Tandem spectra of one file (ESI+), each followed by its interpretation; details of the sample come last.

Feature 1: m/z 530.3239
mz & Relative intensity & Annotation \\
62.0608 & 0.416 & C2H8NO+ \\
67.0549 & 0.231 & C5H7+ \\
71.0864 & 0.202 & C5H11+ \\
79.0547 & 0.124 & C6H7+ \\
81.0704 & 0.321 & C6H9+ \\
91.0544 & 0.129 & C7H7+ \\
92.0181 & 0.113 &  \\
92.0242 & 0.279 &  \\
93.0704 & 0.120 & C7H9+ \\
104.1075 & 0.103 &  \\
119.0857 & 0.875 & C9H11+ \\
389.3041 & 1.000 &  \\
512.3136 & 0.324 & C27H47NO6P+ loss of H2O \\
530.3177 & 0.516 &  \\
Identity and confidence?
Lipid: LPE 22:4 (C27H48NO7P, [M+H]+). Eluted at 4.1 min.

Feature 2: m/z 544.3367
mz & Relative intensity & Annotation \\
69.0706 & 0.025 &  \\
71.0736 & 0.021 &  \\
86.0969 & 0.202 & C5H12N+ \\
104.1073 & 1.000 & C5H14NO+ \\
146.9815 & 0.224 & C2H5NaO4P+ \\
339.2891 & 0.085 & C21H39O3+ \\
485.2632 & 0.503 &  \\
486.2670 & 0.053 &  \\
544.3369 & 0.591 & precursor \\
What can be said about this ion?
LPC 18:1, C26H52NO7P, [M+Na]+ (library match). The chain is known only by its carbons and double bonds. Eluted at 4.1 min.

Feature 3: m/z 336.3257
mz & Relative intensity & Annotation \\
55.0550 & 0.333 & C4H7+ \\
67.0549 & 0.504 & C5H7+ \\
69.0704 & 0.657 & C5H9+ \\
81.0705 & 0.862 & C6H9+ \\
83.0861 & 0.566 & C6H11+ \\
95.0860 & 1.000 & C7H11+ \\
97.1013 & 0.442 & C7H13+ \\
109.1017 & 0.605 & C8H13+ \\
121.1014 & 0.342 & C9H13+ \\
123.1166 & 0.255 & C9H15+ \\
133.1013 & 0.227 & C10H13+ \\
301.2906 & 0.317 & C22H37+ loss of H2O + NH3 \\
319.2989 & 0.773 &  \\
336.3255 & 0.911 & precursor \\
What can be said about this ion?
The ion is C22H42NO+. Confidence 0.99. Eluted at 4.1 min.

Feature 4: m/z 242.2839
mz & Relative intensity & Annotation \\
57.0707 & 0.266 & C4H9+ loss of C12H27N \\
71.0862 & 0.265 & C5H11+ loss of C11H25N \\
85.1017 & 0.169 & C6H13+ loss of C10H23N \\
106.0651 & 0.015 &  \\
242.2838 & 1.000 & precursor \\
Annotation?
The ion is C16H36N+. Class: Organonitrogen compounds. Confidence 1.00. Eluted at 4.2 min.

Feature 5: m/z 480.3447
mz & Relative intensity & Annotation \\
60.0815 & 0.076 & C3H10N+ \\
62.0608 & 0.067 & C2H8NO+ \\
69.0705 & 0.038 & C5H9+ \\
86.0969 & 0.479 & C5H12N+ \\
104.1073 & 0.626 & C5H14NO+ \\
124.9998 & 0.315 & C2H6O4P+ \\
181.0257 & 0.184 & C5H10O5P+ \\
184.0731 & 0.326 & C5H15NO4P+ \\
240.0988 & 0.127 &  \\
308.2944 & 0.035 &  \\
339.2889 & 0.312 &  \\
340.2940 & 0.034 &  \\
462.2990 & 0.070 &  \\
480.3456 & 1.000 & precursor \\
Which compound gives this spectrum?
Ion C24H51NO6P+, likely [M+H]+ of C24H50NO6P; structure open. Confidence 0.93. Eluted at 4.3 min.

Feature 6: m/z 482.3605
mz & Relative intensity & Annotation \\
60.0815 & 0.069 & C3H10N+ \\
86.0969 & 0.185 & C5H12N+ \\
89.0602 & 0.020 &  \\
104.1073 & 1.000 & C5H14NO+ \\
105.1104 & 0.021 &  \\
124.9998 & 0.098 & C2H6O4P+ \\
184.0732 & 0.188 & C5H15NO4P+ \\
482.3599 & 0.368 & precursor \\
Best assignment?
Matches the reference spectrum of LPC O-16:0: C24H52NO6P, ion [M+H]+. Eluted at 4.4 min.

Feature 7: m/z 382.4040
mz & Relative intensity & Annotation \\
57.0706 & 0.077 & C4H9+ \\
67.0549 & 0.063 & C5H7+ \\
71.0498 & 0.177 & C4H7O+ \\
71.0863 & 0.116 & C5H11+ \\
81.0705 & 0.172 & C6H9+ \\
92.0185 & 0.037 &  \\
95.0859 & 0.149 & C7H11+ \\
109.1014 & 0.071 & C8H13+ \\
123.1168 & 0.071 & C9H15+ \\
149.0598 & 0.035 &  \\
183.1742 & 0.871 & C12H23O+ loss of C13H29N \\
200.2376 & 0.070 & C13H30N+ loss of C12H22O \\
203.1434 & 0.053 &  \\
382.4039 & 1.000 & precursor \\
Annotation?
The ion is C25H52NO+. Confidence 0.96. Eluted at 4.4 min.

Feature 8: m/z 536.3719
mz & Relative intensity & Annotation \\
59.0610 & 0.053 &  \\
60.0815 & 0.116 & C3H10N+ \\
67.0549 & 0.042 & C5H7+ \\
86.0969 & 0.286 & C5H12N+ \\
93.0702 & 0.042 & C7H9+ \\
95.0857 & 0.048 & C7H11+ \\
104.1073 & 0.918 & C5H14NO+ \\
124.9998 & 0.118 & C2H6O4P+ \\
184.0731 & 1.000 & C5H15NO4P+ \\
195.0362 & 0.044 &  \\
299.0618 & 0.040 &  \\
318.1808 & 0.065 &  \\
518.3624 & 0.056 & C27H53NO6P+ loss of H2O \\
536.3702 & 0.522 & precursor \\
Annotation?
Lipid: LPC 19:1 (C27H54NO7P, [M+H]+). Eluted at 4.5 min.

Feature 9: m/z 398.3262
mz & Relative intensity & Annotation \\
69.0705 & 0.323 & C5H9+ \\
81.0704 & 0.208 & C6H9+ \\
83.0861 & 0.293 & C6H11+ \\
95.0859 & 0.295 & C7H11+ \\
100.0396 & 0.294 & C4H6NO2+ \\
109.1013 & 0.116 & C8H13+ \\
115.0392 & 0.859 & C5H7O3+ \\
119.0855 & 0.485 & C9H11+ \\
144.0657 & 0.311 & C6H10NO3+ \\
227.1279 & 0.255 & C12H19O4+ loss of C11H25N \\
266.2840 & 1.000 & C18H36N+ loss of C5H8O4 \\
366.2993 & 0.189 &  \\
380.3155 & 0.312 &  \\
398.3264 & 0.402 & precursor \\
Annotation?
The ion is C23H44NO4+. Confidence 0.92. Eluted at 4.5 min.

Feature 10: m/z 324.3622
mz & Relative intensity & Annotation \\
55.0550 & 0.034 & C4H7+ \\
57.0707 & 0.051 & C4H9+ \\
69.0706 & 0.093 & C5H9+ \\
71.0862 & 0.065 & C5H11+ \\
81.0703 & 0.018 & C6H9+ \\
83.0861 & 0.122 & C6H11+ \\
85.1019 & 0.035 & C6H13+ \\
95.0859 & 0.008 & C7H11+ \\
97.1016 & 0.111 & C7H13+ \\
109.1010 & 0.007 & C8H13+ \\
111.1170 & 0.053 & C8H15+ \\
125.1323 & 0.008 & C9H17+ loss of C13H29N \\
284.3311 & 0.017 & C19H42N+ loss of C3H4 \\
324.3620 & 1.000 & precursor \\
What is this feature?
The ion is C22H46N+. Confidence 1.00. Eluted at 4.6 min.

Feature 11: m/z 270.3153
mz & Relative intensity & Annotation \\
57.0707 & 0.135 & C4H9+ \\
71.0861 & 0.131 & C5H11+ loss of C13H29N \\
76.0764 & 0.132 &  \\
83.0860 & 0.009 & C6H11+ loss of C12H29N \\
85.1018 & 0.103 & C6H13+ loss of C12H27N \\
88.0759 & 0.008 &  \\
92.0219 & 0.016 &  \\
95.0860 & 0.015 &  \\
265.3112 & 0.010 &  \\
270.3149 & 1.000 & precursor \\
What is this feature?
The ion is C18H40N+. Class: Organonitrogen compounds. Confidence 1.00. Eluted at 4.6 min.

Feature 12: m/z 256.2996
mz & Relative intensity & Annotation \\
51.9380 & 0.008 &  \\
57.0707 & 0.240 & C4H9+ loss of C13H29N \\
69.0706 & 0.013 & C5H9+ loss of C12H29N \\
71.0862 & 0.224 & C5H11+ loss of C12H27N \\
83.0859 & 0.013 & C6H11+ loss of C11H27N \\
85.1017 & 0.134 & C6H13+ loss of C11H25N \\
88.0760 & 0.016 &  \\
89.0599 & 0.013 &  \\
92.0202 & 0.024 &  \\
109.1013 & 0.013 &  \\
116.9680 & 0.027 &  \\
167.0026 & 0.010 &  \\
239.1498 & 0.013 &  \\
256.2997 & 1.000 & precursor \\
Identity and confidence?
The ion is C17H38N+. Class: Organonitrogen compounds. Confidence 1.00. Eluted at 4.7 min.

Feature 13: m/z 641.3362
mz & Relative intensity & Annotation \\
57.0706 & 0.147 & C4H9+ \\
71.0499 & 0.137 & C4H7O+ \\
83.0498 & 0.406 & C5H7O+ \\
101.0600 & 0.164 & C5H9O2+ \\
117.0103 & 0.233 &  \\
159.0203 & 1.000 & C6H8O3P+ \\
165.0310 & 0.146 & C5H10O4P+ \\
195.0360 & 0.200 &  \\
211.0518 & 0.220 & C10H12O3P+ \\
215.0828 & 0.723 & C10H16O3P+ \\
371.1983 & 0.554 & C19H32O5P+ \\
389.2083 & 0.379 &  \\
417.1572 & 0.178 &  \\
641.3340 & 0.365 & precursor \\
What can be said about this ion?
Ion C33H55O8P2+, likely [M+H]+ of C33H54O8P2; structure open. Class: Benzene and substituted derivatives. Confidence 0.91. Eluted at 4.7 min.
Chance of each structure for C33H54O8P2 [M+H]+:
  CC(C)(C)c1ccc(OP(O)OCC(CO)(CO)COP(O)Oc2ccc(C(C)(C)C)cc2C(C)(C)C)c(C(C)(C)C)c1 (0.49)
  CC(C)(C)c1cccc(C(C)(C)C)c1OP(O)OCC(CO)(CO)COP(O)Oc1c(C(C)(C)C)cccc1C(C)(C)C (0.16)
  something else (0.35)

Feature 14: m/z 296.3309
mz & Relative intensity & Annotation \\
55.0549 & 0.015 & C4H7+ \\
57.0706 & 0.036 & C4H9+ \\
58.0659 & 0.102 & C3H8N+ \\
69.0706 & 0.054 & C5H9+ \\
71.0860 & 0.036 & C5H11+ \\
81.0703 & 0.028 & C6H9+ \\
83.0860 & 0.043 & C6H11+ \\
85.1013 & 0.011 & C6H13+ \\
95.0860 & 0.014 & C7H11+ \\
97.1014 & 0.043 & C7H13+ loss of C13H29N \\
146.0838 & 0.013 &  \\
256.2992 & 0.081 &  \\
279.2322 & 0.012 &  \\
296.3308 & 1.000 & precursor \\
Which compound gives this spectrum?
The ion is C20H42N+. Confidence 0.97. Eluted at 4.7 min.

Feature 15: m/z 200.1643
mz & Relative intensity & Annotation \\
67.0550 & 0.265 & C5H7+ loss of C6H15NO2 \\
69.0704 & 0.247 & C5H9+ loss of C6H13NO2 \\
74.0971 & 1.000 & C4H12N+ loss of C7H10O2 \\
81.0705 & 0.878 & C6H9+ loss of C5H13NO2 \\
83.0860 & 0.175 & C6H11+ loss of C5H11NO2 \\
85.0654 & 0.390 & C5H9O+ loss of C6H13NO \\
95.0859 & 0.891 & C7H11+ loss of C4H11NO2 \\
98.9757 & 0.447 &  \\
100.0762 & 0.316 & C5H10NO+ loss of C6H12O \\
116.9862 & 0.249 &  \\
147.1167 & 0.411 & C11H15+ loss of 2 H2O + NH3 \\
165.1273 & 0.289 & C11H17O+ loss of H2O + NH3 \\
182.1539 & 0.184 & C11H20NO+ loss of H2O \\
183.1372 & 0.187 &  \\
What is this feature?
The ion is C11H22NO2+. Confidence 0.99. Eluted at 4.7 min.

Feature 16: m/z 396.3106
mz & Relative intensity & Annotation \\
67.0549 & 0.321 & C5H7+ \\
69.0706 & 0.356 & C5H9+ \\
92.0204 & 0.527 &  \\
95.0857 & 0.656 & C7H11+ \\
109.1012 & 0.310 & C8H13+ \\
119.0855 & 1.000 & C9H11+ \\
133.0647 & 0.272 & C9H9O+ \\
135.0806 & 0.300 & C9H11O+ \\
149.0599 & 0.273 & C9H9O2+ \\
175.1481 & 0.270 & C13H19+ \\
287.2375 & 0.379 & C20H31O+ loss of C3H11NO3 \\
329.2473 & 0.693 & C22H33O2+ loss of CH9NO2 \\
333.2779 & 0.249 &  \\
361.2737 & 0.833 & C23H37O3+ loss of H2O + NH3 \\
Which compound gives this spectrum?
The ion is C23H42NO4+. Confidence 1.00. Eluted at 4.8 min.

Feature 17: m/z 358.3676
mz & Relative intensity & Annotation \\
57.0707 & 0.022 & C4H9+ \\
70.0658 & 0.051 &  \\
71.0862 & 0.017 & C5H11+ \\
85.1018 & 0.010 & C6H13+ \\
88.0762 & 0.101 &  \\
92.0210 & 0.008 &  \\
102.0553 & 0.005 &  \\
102.0916 & 0.030 &  \\
106.0866 & 0.068 &  \\
120.0656 & 0.007 &  \\
314.3417 & 0.006 & C20H44NO+ loss of C2H4O \\
340.3568 & 0.062 &  \\
341.3610 & 0.006 &  \\
358.3675 & 1.000 & precursor \\
Annotation?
The ion is C22H48NO2+. Confidence 1.00. Eluted at 4.9 min.

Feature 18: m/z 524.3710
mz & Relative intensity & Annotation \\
60.0815 & 0.076 & C3H10N+ \\
86.0968 & 0.278 & C5H12N+ \\
104.1072 & 0.817 & C5H14NO+ \\
124.9997 & 0.122 & C2H6O4P+ \\
184.0729 & 1.000 & C5H15NO4P+ \\
506.3599 & 0.052 &  \\
524.3705 & 0.432 & precursor \\
What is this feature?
Level 3: LPC 18:0 | C26H54NO7P | [M+H]+. Branching and the place of the chain on the backbone are not determined. Eluted at 4.9 min.

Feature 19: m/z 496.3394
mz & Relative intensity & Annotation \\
57.0707 & 0.050 & C4H9+ \\
60.0815 & 0.080 & C3H10N+ \\
71.0862 & 0.078 & C5H11+ \\
85.1017 & 0.047 & C6H13+ \\
86.0969 & 0.296 & C5H12N+ \\
89.0602 & 0.071 &  \\
92.0203 & 0.034 &  \\
104.1073 & 1.000 & C5H14NO+ \\
124.9998 & 0.128 & C2H6O4P+ \\
184.0731 & 0.807 & C5H15NO4P+ \\
429.3364 & 0.036 &  \\
461.3601 & 0.032 &  \\
478.3268 & 0.036 &  \\
496.3383 & 0.251 & precursor \\
What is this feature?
lysophosphatidylcholine; LPC 16:0; C24H50NO7P; [M+H]+. Eluted at 4.9 min.

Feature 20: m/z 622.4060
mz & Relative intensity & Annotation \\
60.0814 & 0.037 &  \\
86.0969 & 0.152 & C5H12N+ \\
104.1073 & 0.063 & C5H14NO+ \\
124.9996 & 0.081 & C2H6O4P+ \\
184.0731 & 1.000 & C5H15NO4P+ \\
622.4072 & 0.193 & precursor \\
What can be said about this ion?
Ion C31H61NO9P+, likely [M]+ of C31H61NO9P; structure open. Class: Glycerophospholipids. Confidence 0.96. Eluted at 4.9 min.

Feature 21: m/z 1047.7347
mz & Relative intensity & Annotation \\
86.0969 & 0.222 & C5H12N+ \\
104.1072 & 0.782 & C5H14NO+ \\
124.9997 & 0.103 & C2H6O4P+ \\
184.0730 & 1.000 & C5H15NO4P+ \\
506.3600 & 0.077 &  \\
524.3704 & 0.388 &  \\
525.3738 & 0.034 &  \\
627.4695 & 0.026 &  \\
1047.7329 & 0.386 & precursor \\
Annotation?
The ion is C52H109N2O14P2+. Confidence 0.99. Eluted at 5.0 min.

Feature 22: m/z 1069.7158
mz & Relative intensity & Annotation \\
86.0969 & 0.172 & C5H12N+ \\
104.1073 & 1.000 & C5H14NO+ \\
118.8598 & 0.021 &  \\
146.9816 & 0.163 & C2H5NaO4P+ \\
341.3045 & 0.077 &  \\
487.2790 & 0.676 &  \\
488.2823 & 0.066 &  \\
546.3526 & 0.499 &  \\
547.3564 & 0.056 &  \\
1069.7155 & 0.463 & precursor \\
Which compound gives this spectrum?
The ion is C52H108N2NaO14P2+. Confidence 0.99. Eluted at 5.0 min.

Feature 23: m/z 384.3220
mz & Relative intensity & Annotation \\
101.0712 & 0.022 &  \\
103.0756 & 0.023 &  \\
104.0709 & 0.506 & C4H10NO2+ \\
120.0655 & 0.022 &  \\
128.0819 & 0.068 & C5H10N3O+ \\
129.0659 & 0.021 &  \\
146.0922 & 1.000 & C5H12N3O2+ \\
256.2619 & 0.027 &  \\
323.3060 & 0.020 &  \\
384.3216 & 0.614 & precursor \\
What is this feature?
Ion C21H42N3O3+, likely [M+H]+ of C21H41N3O3; structure open. Class: Carboxylic acids and derivatives. Confidence 0.91. Eluted at 5.1 min.
Chance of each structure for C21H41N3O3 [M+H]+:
  CCCCCCCCCCCCCCCC(=O)NC(=N)N(C)CC(=O)OC (in silico) (0.15)
  something else (0.85)

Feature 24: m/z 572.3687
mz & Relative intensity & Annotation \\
60.0815 & 0.041 & C3H10N+ \\
69.0705 & 0.021 &  \\
83.0858 & 0.021 &  \\
86.0969 & 0.196 & C5H12N+ \\
104.1073 & 1.000 & C5H14NO+ \\
146.9814 & 0.208 & C2H5NaO4P+ \\
367.3198 & 0.058 & C21H44NaO3+ \\
513.2952 & 0.544 & C25H47NaO7P+ loss of C3H9N \\
514.2984 & 0.048 &  \\
572.3682 & 0.611 & precursor \\
Best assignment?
Ion C28H56NNaO7P+, likely [M+Na]+ of C28H56NO7P; structure open. Class: Glycerophospholipids. Confidence 0.99. Eluted at 5.1 min.

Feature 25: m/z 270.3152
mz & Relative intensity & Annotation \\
57.0707 & 0.238 & C4H9+ \\
71.0862 & 0.239 & C5H11+ loss of C13H29N \\
76.0763 & 0.040 &  \\
85.1017 & 0.146 & C6H13+ loss of C12H27N \\
92.0204 & 0.007 &  \\
270.3150 & 1.000 & precursor \\
Best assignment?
The ion is C18H40N+. Class: Organonitrogen compounds. Confidence 1.00. Eluted at 5.2 min.

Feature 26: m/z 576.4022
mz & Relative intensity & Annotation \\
59.0611 & 0.058 &  \\
60.0814 & 0.102 & C3H10N+ \\
67.0548 & 0.042 & C5H7+ \\
81.0703 & 0.055 & C6H9+ \\
86.0968 & 0.247 & C5H12N+ \\
92.0194 & 0.129 &  \\
95.0857 & 0.049 & C7H11+ \\
104.1073 & 0.793 & C5H14NO+ \\
116.9682 & 0.032 &  \\
119.0856 & 0.106 & C9H11+ \\
124.9999 & 0.127 & C2H6O4P+ \\
184.0733 & 1.000 & C5H15NO4P+ \\
261.1063 & 0.030 &  \\
576.4005 & 0.513 & precursor \\
Best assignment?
lysophosphatidylcholine; LPC 22:2; C30H58NO7P; [M+H]+. Eluted at 5.3 min.

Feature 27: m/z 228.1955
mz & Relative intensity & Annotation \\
55.0550 & 0.115 & C4H7+ loss of C9H19NO2 \\
67.0549 & 0.330 & C5H7+ loss of C8H19NO2 \\
69.0706 & 0.230 & C5H9+ loss of C8H17NO2 \\
81.0704 & 0.454 & C6H9+ loss of C7H17NO2 \\
83.0861 & 0.375 & C6H11+ loss of C7H15NO2 \\
93.0703 & 0.093 & C7H9+ loss of C6H17NO2 \\
95.0859 & 1.000 & C7H11+ loss of C6H15NO2 \\
97.1016 & 0.245 & C7H13+ loss of C6H13NO2 \\
109.1014 & 0.640 & C8H13+ loss of C5H13NO2 \\
119.0857 & 0.143 & C9H11+ loss of C4H15NO2 \\
133.1011 & 0.183 & C10H13+ loss of C3H13NO2 \\
175.1479 & 0.568 & C13H19+ loss of 2 H2O + NH3 \\
193.1584 & 0.274 & C13H21O+ loss of H2O + NH3 \\
210.1848 & 0.258 & C13H24NO+ loss of H2O \\
Annotation?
The ion is C13H26NO2+. Class: Fatty Acyls. Confidence 1.00. Eluted at 5.4 min.

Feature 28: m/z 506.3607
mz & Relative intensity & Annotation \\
57.0706 & 0.054 & C4H9+ \\
59.0610 & 0.049 &  \\
60.0815 & 0.094 & C3H10N+ \\
71.0735 & 0.071 &  \\
71.0861 & 0.050 & C5H11+ \\
81.0703 & 0.029 & C6H9+ \\
86.0969 & 0.659 & C5H12N+ \\
95.0859 & 0.062 & C7H11+ \\
125.0000 & 0.160 & C2H6O4P+ \\
163.0153 & 0.214 & C5H8O4P+ \\
184.0733 & 0.073 & C5H15NO4P+ \\
312.3631 & 0.066 & C21H46N+ loss of C5H7O6P \\
447.2881 & 0.075 & C23H44O6P+ loss of C3H9N \\
506.3599 & 1.000 & precursor \\
Annotation?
The ion is C26H53NO6P+. Confidence 1.00. Eluted at 5.4 min.

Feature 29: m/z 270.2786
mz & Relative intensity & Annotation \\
56.0504 & 0.010 & C3H6N+ \\
57.0706 & 0.060 & C4H9+ \\
69.0704 & 0.007 &  \\
71.0861 & 0.040 & C5H11+ loss of C12H25NO \\
74.0607 & 0.147 & C3H8NO+ loss of C14H28 \\
76.0763 & 0.191 & C3H10NO+ loss of C14H26 \\
77.9914 & 0.009 &  \\
85.1015 & 0.019 & C6H13+ loss of C11H23NO \\
91.0899 & 0.008 &  \\
92.0214 & 0.020 &  \\
101.8788 & 0.009 &  \\
135.0028 & 0.015 &  \\
228.2683 & 0.015 & C15H34N+ loss of C2H2O \\
270.2786 & 1.000 & precursor \\
Annotation?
The ion is C17H36NO+. Confidence 0.98. Eluted at 5.6 min.

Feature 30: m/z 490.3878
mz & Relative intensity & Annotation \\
55.0550 & 0.020 &  \\
57.0706 & 0.030 &  \\
59.0612 & 0.024 &  \\
81.0703 & 0.020 &  \\
83.0861 & 0.175 & C6H11+ \\
95.0859 & 0.028 &  \\
100.1124 & 1.000 & C6H14N+ \\
103.0392 & 0.264 & C4H7O3+ \\
133.0856 & 0.021 &  \\
161.1319 & 0.022 &  \\
195.0354 & 0.026 &  \\
473.3622 & 0.026 &  \\
Identity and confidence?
The ion is C30H52NO4+. Class: Steroids and steroid derivatives. Confidence 0.99. Eluted at 5.6 min.

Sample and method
Sample origin: Homo sapiens
Mass spectrometer: Q-Exactive MS
Study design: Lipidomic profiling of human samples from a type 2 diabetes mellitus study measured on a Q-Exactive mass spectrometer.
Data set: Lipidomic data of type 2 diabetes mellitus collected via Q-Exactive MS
